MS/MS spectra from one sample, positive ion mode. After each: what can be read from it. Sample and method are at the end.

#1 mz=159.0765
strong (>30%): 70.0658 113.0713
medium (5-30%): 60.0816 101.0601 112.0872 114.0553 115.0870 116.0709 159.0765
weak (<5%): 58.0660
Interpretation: Composition C6H11N2O3+; not identified further. Likely class: Carboxylic acids and derivatives. Estimated probability 1.00. It comes off at 0.3 min.
Peak formulas, by exact mass: 159.0765: C6H11N2O3+ precursor | 116.0709: C5H10NO2+ | 115.0870: C5H11N2O+ | 114.0553: C5H8NO2+ | 113.0713: C5H9N2O+ | 101.0601: C5H9O2+ | 70.0658: C4H8N+ | 60.0816: C3H10N+

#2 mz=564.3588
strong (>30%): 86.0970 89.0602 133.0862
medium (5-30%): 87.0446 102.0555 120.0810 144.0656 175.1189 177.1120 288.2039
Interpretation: Composition C24H54NO13+; not identified further. Likely class: Organooxygen compounds. Estimated probability 0.98. It comes off at 3.0 min.
Peak formulas, by exact mass: 177.1120: C8H17O4+ | 133.0862: C6H13O3+ | 89.0602: C4H9O2+ | 87.0446: C4H7O2+

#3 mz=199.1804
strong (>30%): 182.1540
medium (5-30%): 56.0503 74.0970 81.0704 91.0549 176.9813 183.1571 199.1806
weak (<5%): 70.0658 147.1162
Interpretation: Composition C11H23N2O+; not identified further. Estimated probability 0.96. It comes off at 3.0 min.
Peak formulas, by exact mass: 199.1806: C11H23N2O+ precursor | 182.1540: C11H20NO+ | 91.0549: C7H7+ | 81.0704: C6H9+ | 74.0970: C4H12N+ | 70.0658: C4H8N+ | 56.0503: C3H6N+

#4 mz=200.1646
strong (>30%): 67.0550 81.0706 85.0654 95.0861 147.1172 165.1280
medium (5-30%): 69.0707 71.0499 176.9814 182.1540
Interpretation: Composition C11H22NO2+; not identified further. Estimated probability 0.98. It comes off at 3.8 min.
Peak formulas, by exact mass: 182.1540: C11H20NO+ | 165.1280: C11H17O+ | 147.1172: C11H15+ | 95.0861: C7H11+ | 85.0654: C5H9O+ | 81.0706: C6H9+ | 71.0499: C4H7O+ | 69.0707: C5H9+ | 67.0550: C5H7+

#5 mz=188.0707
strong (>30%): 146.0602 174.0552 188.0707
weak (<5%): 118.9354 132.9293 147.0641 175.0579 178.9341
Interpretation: Composition C11H10NO2+; not identified further. Estimated probability 1.00. It comes off at 3.8 min.
Peak formulas, by exact mass: 188.0707: C11H10NO2+ precursor | 174.0552: C10H8NO2+ | 146.0602: C9H8NO+

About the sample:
Sample origin: Rattus norvegicus
Mass spectrometer: Q Exactive
Treatment: control diet
Material: blood plasma
Strain: Sprague Dawley
Sleep: sleep deprivation
Extract: methanol-water methanol-water (4:1)
Method: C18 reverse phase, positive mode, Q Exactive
Latitude and longitude as deposited: 42.06 N, 87.67 W
Time: time point 4
Title: ONR Primary - Stool and Plasma
Keywords: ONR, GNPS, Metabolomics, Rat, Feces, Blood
